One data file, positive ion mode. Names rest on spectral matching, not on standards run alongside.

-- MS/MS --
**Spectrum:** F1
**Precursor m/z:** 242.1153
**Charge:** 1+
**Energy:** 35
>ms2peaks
m=60.081 i=102 (C3H10N+)
m=71.073 i=22
m=86.096 i=670 (C5H12N+)
m=104.107 i=360 (C5H14NO+)
m=110.071 i=27
m=125.000 i=999 (C2H6O4P+)
m=184.073 i=140 (C5H15NO4P+ loss of C3H6O)
m=242.115 i=25 (precursor)
Ion formula C8H21NO5P+; adduct and structure open. (p = 0.95). Elutes at 1.3 min.
Chance of each structure: 0.17 C[N+](C)(C)CCOP(=O)(O)OCCCO as [M+H]+; 0.10 CC(O)COP(=O)([O-])OCC[N+](C)(C)C as [M+H]+ (in silico); 0.05 CC(CO)OP(=O)([O-])OCC[N+](C)(C)C as [M+H]+ (in silico); 0.68 not listed

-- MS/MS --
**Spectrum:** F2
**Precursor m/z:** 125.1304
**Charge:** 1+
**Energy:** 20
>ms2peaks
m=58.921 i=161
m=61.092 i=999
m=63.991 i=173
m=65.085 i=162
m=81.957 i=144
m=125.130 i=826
Not annotated. Elutes at 1.5 min.

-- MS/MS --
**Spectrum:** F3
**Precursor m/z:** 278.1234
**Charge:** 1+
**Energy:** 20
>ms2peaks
m=116.070 i=200 (C5H10NO2+)
m=128.070 i=431 (C6H10NO2+)
m=232.118 i=66 (C10H18NO5+ loss of CH2O2)
m=242.102 i=180 (C11H16NO5+ loss of 2 H2O)
m=260.113 i=999 (C11H18NO6+ loss of H2O)
m=278.124 i=64 (precursor)
C11H20NO7+; most likely C11H19NO7 as [M+H]+. No structure assigned. Class: Carboxylic acids and derivatives. (p = 0.98). Elutes at 1.4 min.
Chance of each structure for C11H19NO7 [M+H]+: 0.27 N-(1-Deoxy-1-fructosyl)proline, O=C(O)C1CCCN1CC1(O)OC(CO)C(O)C1O; 0.16 O=C(O)C1CCCN1CC1(O)OCC(O)C(O)C1O; 0.04 O=C(OCC1OC(O)C(O)C(O)C1O)C1CCCN1; 0.04 O=CC(O)C(O)C(O)C(O)CN1CCCC1C(=O)O (in silico); 0.49 not listed

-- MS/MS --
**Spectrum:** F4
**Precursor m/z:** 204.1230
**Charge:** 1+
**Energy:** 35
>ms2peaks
m=60.081 i=92 (C3H10N+)
m=85.028 i=999 (C4H5O2+)
Ion formula C9H18NO4+; adduct and structure open. Class: Carboxylic acids and derivatives. (p = 1.00). Elutes at 1.7 min.

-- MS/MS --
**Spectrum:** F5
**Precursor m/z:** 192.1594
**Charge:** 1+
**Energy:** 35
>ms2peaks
m=41.038 i=58 (C3H5+)
m=55.054 i=86 (C4H7+)
m=56.049 i=81 (C3H6N+)
m=58.065 i=52 (C3H8N+)
m=59.049 i=337 (C3H7O+)
m=69.070 i=47 (C5H9+)
m=70.065 i=68 (C4H8N+)
m=81.070 i=95 (C6H9+)
m=96.081 i=54 (C6H10N+ loss of C3H12O3)
m=98.096 i=999 (C6H12N+ loss of C3H10O3)
m=114.091 i=36 (C6H12NO+ loss of C3H10O2)
m=116.107 i=192 (C6H14NO+ loss of C3H8O2)
m=156.138 i=78 (C9H18NO+ loss of 2 H2O)
m=174.149 i=135 (C9H20NO2+ loss of H2O)
[M+H]+, C9H21NO3, CC(O)CN(CC(C)O)CC(C)O, Triisopropanolamine [level 2]. Elutes at 1.7 min.

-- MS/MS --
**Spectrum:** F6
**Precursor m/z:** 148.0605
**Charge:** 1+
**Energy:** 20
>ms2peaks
m=84.044 i=999 (C4H6NO+ loss of CH2O2 + H2O)
m=102.055 i=322 (C4H8NO2+ loss of CH2O2)
m=130.050 i=207 (C5H8NO3+ loss of H2O)
m=148.060 i=45 (precursor)
[M+H]+, C5H9NO4, NC(CCC(=O)O)C(=O)O, glutamic acid [level 2]. Compound class: Organic acids and derivatives > Carboxylic acids and derivatives. Elutes at 1.2 min.

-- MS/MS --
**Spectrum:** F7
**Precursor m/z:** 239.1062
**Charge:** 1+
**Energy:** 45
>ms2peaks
m=45.033 i=144 (C2H5O+)
m=55.934 i=158
m=70.065 i=757 (C4H8N+)
m=84.081 i=372 (C5H10N+)
m=88.075 i=999 (C4H10NO+)
m=97.076 i=201 (C5H9N2+)
m=99.091 i=285 (C5H11N2+)
m=100.075 i=148 (C5H10NO+)
m=112.099 i=402
m=128.094 i=259
m=131.118 i=899 (C6H15N2O+)
m=143.118 i=118 (C7H15N2O+ loss of CH4O3S)
m=152.037 i=377 (C4H10NO3S+ loss of C4H9NO)
m=239.106 i=108 (precursor)
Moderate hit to 4-(2-Hydroxyethyl)-1-piperazineethanesulfonic acid, O=S(=O)(O)CCN1CCN(CCO)CC1; C8H18N2O4S as [M+H]+. The formula is firmer than the structure. Compound class: Organoheterocyclic compounds > Diazinanes. Elutes at 1.4 min.

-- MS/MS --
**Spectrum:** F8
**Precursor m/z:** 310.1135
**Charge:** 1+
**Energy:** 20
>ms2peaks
m=58.908 i=152
m=71.935 i=181
m=130.050 i=276 (C5H8NO3+)
m=139.050 i=203
m=148.060 i=599 (C5H10NO4+)
m=160.060 i=909 (C6H10NO4+)
m=216.245 i=195
m=226.071 i=387 (C10H12NO5+ loss of CH8O4)
m=268.891 i=209
m=274.093 i=517
m=282.879 i=184
m=292.103 i=999 (C11H18NO8+ loss of H2O)
Ion formula C11H20NO9+; adduct and structure open. (p = 0.91). Elutes at 1.3 min.

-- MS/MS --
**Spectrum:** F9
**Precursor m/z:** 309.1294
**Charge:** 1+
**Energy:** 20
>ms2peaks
m=130.050 i=471 (C5H8NO3+)
m=142.049 i=147 (C6H8NO3+)
m=147.076 i=254 (C5H11N2O3+)
m=148.060 i=298 (C5H10NO4+)
m=159.076 i=401 (C6H11N2O3+)
m=160.060 i=394 (C6H10NO4+)
m=208.060 i=300 (C10H10NO4+)
m=225.087 i=999 (C10H13N2O4+ loss of CH8O4)
m=226.071 i=231 (C10H12NO5+ loss of CH9NO3)
m=256.082 i=156 (C11H14NO6+ loss of 2 H2O + NH3)
m=273.108 i=955 (C11H17N2O6+ loss of 2 H2O)
m=274.092 i=238 (C11H16NO7+ loss of H2O + NH3)
m=291.119 i=362 (C11H19N2O7+ loss of H2O)
m=292.103 i=524 (C11H18NO8+ loss of NH3)
C11H21N2O8+; most likely C11H20N2O8 as [M+H]+. No structure assigned. Class: Carboxylic acids and derivatives. (p = 0.92). Elutes at 1.3 min.
Chance of each structure for C11H20N2O8 [M+H]+: 0.45 NC(=O)CCC(NCC(=O)C(O)C(O)C(O)CO)C(=O)O; 0.03 NC(=O)CCC(NC(C=O)C(O)C(O)C(O)CO)C(=O)O (in silico); 0.52 not listed

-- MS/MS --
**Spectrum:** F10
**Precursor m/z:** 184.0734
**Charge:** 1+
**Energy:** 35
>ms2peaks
m=45.033 i=63 (C2H5O+)
m=60.081 i=182 (C3H10N+ protonated trimethylamine)
m=71.073 i=73
m=86.096 i=999 (C5H12N+ loss of H3PO4)
m=98.984 i=108 (H4O4P+ loss of C5H11N)
m=104.107 i=40 (C5H14NO+ choline)
m=125.000 i=471 (C2H6O4P+ loss of C3H9N)
m=184.073 i=45 (precursor)
[M+H]+, C5H14NO4P, C[N+](C)(C)CCOP(=O)([O-])O, Phosphocholine [level 2]. (Organonitrogen compounds). Elutes at 1.2 min.

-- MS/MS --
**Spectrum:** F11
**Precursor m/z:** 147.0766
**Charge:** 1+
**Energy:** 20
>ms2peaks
m=70.016 i=23
m=84.044 i=999 (C4H6NO+ loss of CH5NO2)
m=84.081 i=24
m=101.071 i=83 (C4H9N2O+ loss of CH2O2)
m=102.055 i=67 (C4H8NO2+ loss of CH3NO)
m=105.954 i=34
m=130.050 i=717 (C5H8NO3+ loss of NH3)
m=147.076 i=29 (precursor)
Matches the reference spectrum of Glutamine. Formula C5H10N2O3, ion [M+H]+, structure N=C(O)CCC(N)C(=O)O. May be an in-source fragment of F9. Elutes at 1.2 min.

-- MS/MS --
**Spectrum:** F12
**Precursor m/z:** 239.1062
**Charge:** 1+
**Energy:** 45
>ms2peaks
m=45.033 i=192 (C2H5O+)
m=55.934 i=181
m=70.065 i=793 (C4H8N+)
m=73.047 i=122
m=84.081 i=338 (C5H10N+)
m=88.075 i=999 (C4H10NO+)
m=97.076 i=175 (C5H9N2+)
m=99.091 i=321 (C5H11N2+)
m=100.075 i=120 (C5H10NO+)
m=112.099 i=374
m=128.094 i=285
m=131.118 i=889 (C6H15N2O+)
m=143.118 i=127 (C7H15N2O+ loss of CH4O3S)
m=152.037 i=351 (C4H10NO3S+ loss of C4H9NO)
Formula C8H18N2O4S, ion [M+H]+. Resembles 4-(2-Hydroxyethyl)-1-piperazineethanesulfonic acid (O=S(=O)(O)CCN1CCN(CCO)CC1) but not peak for peak; possibly an isomer. (Organoheterocyclic compounds / Diazinanes). Elutes at 1.5 min.

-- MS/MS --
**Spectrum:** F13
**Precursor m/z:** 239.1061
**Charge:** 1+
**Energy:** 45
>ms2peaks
m=45.033 i=172 (C2H5O+)
m=70.065 i=740 (C4H8N+)
m=73.047 i=118
m=84.081 i=351 (C5H10N+)
m=88.075 i=999 (C4H10NO+)
m=91.057 i=109
m=97.076 i=177 (C5H9N2+)
m=99.091 i=268 (C5H11N2+)
m=100.075 i=139 (C5H10NO+)
m=112.099 i=353
m=128.094 i=245
m=131.118 i=968 (C6H15N2O+)
m=152.037 i=342 (C4H10NO3S+ loss of C4H9NO)
m=239.106 i=118 (precursor)
Level 2: 4-(2-Hydroxyethyl)-1-piperazineethanesulfonic acid | C8H18N2O4S | [M+H]+ | O=S(=O)(O)CCN1CCN(CCO)CC1. Elutes at 1.3 min.

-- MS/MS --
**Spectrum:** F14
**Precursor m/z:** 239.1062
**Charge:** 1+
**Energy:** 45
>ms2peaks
m=45.033 i=193 (C2H5O+)
m=55.934 i=121
m=70.065 i=793 (C4H8N+)
m=73.047 i=121
m=84.081 i=383 (C5H10N+)
m=88.075 i=999 (C4H10NO+)
m=91.057 i=125
m=97.076 i=197 (C5H9N2+)
m=99.091 i=262 (C5H11N2+)
m=112.099 i=367
m=128.094 i=266
m=131.118 i=863 (C6H15N2O+)
m=143.118 i=130 (C7H15N2O+ loss of CH4O3S)
m=152.037 i=294 (C4H10NO3S+ loss of C4H9NO)
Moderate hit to 4-(2-Hydroxyethyl)-1-piperazineethanesulfonic acid, O=S(=O)(O)CCN1CCN(CCO)CC1; C8H18N2O4S as [M+H]+. The formula is firmer than the structure. Elutes at 1.6 min.

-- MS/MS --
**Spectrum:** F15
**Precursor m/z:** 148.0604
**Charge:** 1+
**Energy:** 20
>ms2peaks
m=74.023 i=28
m=84.044 i=999 (C4H6NO+ loss of CH2O2 + H2O)
m=84.081 i=21
m=102.055 i=397 (C4H8NO2+ loss of CH2O2)
m=130.050 i=226 (C5H8NO3+ loss of H2O)
m=148.060 i=52 (precursor)
glutamic acid, C5H9NO4, [M+H]+, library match (level 2). SMILES NC(CCC(=O)O)C(=O)O Regioisomers cannot be ruled out by MS2. Belongs to Organic acids and derivatives / Carboxylic acids and derivatives. May be an in-source fragment of F9. Elutes at 1.3 min.

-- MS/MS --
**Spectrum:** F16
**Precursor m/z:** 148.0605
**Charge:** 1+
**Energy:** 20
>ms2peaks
m=78.997 i=23
m=84.044 i=999 (C4H6NO+ loss of CH2O2 + H2O)
m=97.007 i=33
m=102.055 i=336 (C4H8NO2+ loss of CH2O2)
m=130.008 i=37
m=130.017 i=24
m=130.050 i=222 (C5H8NO3+ loss of H2O)
m=148.060 i=43 (precursor)
Neutral formula C5H9NO4 ([M+H]+); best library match glutamic acid, SMILES C(N)(CCC(=O)O)C(=O)O. (Organic acids and derivatives / Carboxylic acids and derivatives). Elutes at 1.4 min.

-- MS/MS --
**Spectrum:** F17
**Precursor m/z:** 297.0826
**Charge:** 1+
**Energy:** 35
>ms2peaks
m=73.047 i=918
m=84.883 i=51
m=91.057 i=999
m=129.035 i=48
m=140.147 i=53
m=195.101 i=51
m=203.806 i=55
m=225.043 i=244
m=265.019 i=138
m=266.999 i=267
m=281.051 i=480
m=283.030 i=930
No confident match or formula. Elutes at 1.3 min.

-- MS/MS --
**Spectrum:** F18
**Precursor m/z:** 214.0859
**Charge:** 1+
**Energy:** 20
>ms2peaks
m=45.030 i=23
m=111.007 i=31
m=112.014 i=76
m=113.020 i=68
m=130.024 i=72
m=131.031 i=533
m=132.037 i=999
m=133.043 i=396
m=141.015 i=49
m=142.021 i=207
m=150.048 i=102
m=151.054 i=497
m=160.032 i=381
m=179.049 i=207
No annotation. Elutes at 1.8 min.

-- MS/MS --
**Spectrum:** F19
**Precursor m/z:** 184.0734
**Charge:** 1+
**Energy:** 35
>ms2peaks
m=45.033 i=69 (C2H5O+)
m=60.081 i=188 (C3H10N+)
m=71.073 i=74
m=86.096 i=999 (C5H12N+ loss of H3PO4)
m=98.984 i=92 (H4O4P+ loss of C5H11N)
m=104.107 i=51 (C5H14NO+ loss of HPO3)
m=125.000 i=493 (C2H6O4P+ loss of C3H9N)
m=184.074 i=52 (precursor)
Ion formula C5H15NO4P+; adduct and structure open. Possibly formed in the source. (p = 1.00). Elutes at 1.3 min.

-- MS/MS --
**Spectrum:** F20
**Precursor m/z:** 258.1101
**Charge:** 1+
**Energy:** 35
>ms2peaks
m=60.081 i=43 (C3H10N+)
m=86.096 i=155 (C5H12N+)
m=104.107 i=999 (C5H14NO+)
m=125.000 i=202 (C2H6O4P+)
m=184.073 i=71 (C5H15NO4P+ loss of C3H6O2)
C8H21NO6P, seen as [M]+. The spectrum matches Glycero-3-phosphocholine, C[N+](C)(C)CCOP(=O)(O)OCC(O)CO (MSI level 2). Stereochemistry is not determined. Class: Glycerophospholipids. Elutes at 1.3 min.

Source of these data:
Organism or sample type: Homo sapiens
MS platform: Thermo Orbitrap Fusion Lumos Tribrid
Treatment: rapamycin (mTOR inhibitor)
Health: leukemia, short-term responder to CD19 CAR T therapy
Method: reversed-phase positive mode
Material: CAR-T cells
Sample metadata: outcome: Short term responders
Data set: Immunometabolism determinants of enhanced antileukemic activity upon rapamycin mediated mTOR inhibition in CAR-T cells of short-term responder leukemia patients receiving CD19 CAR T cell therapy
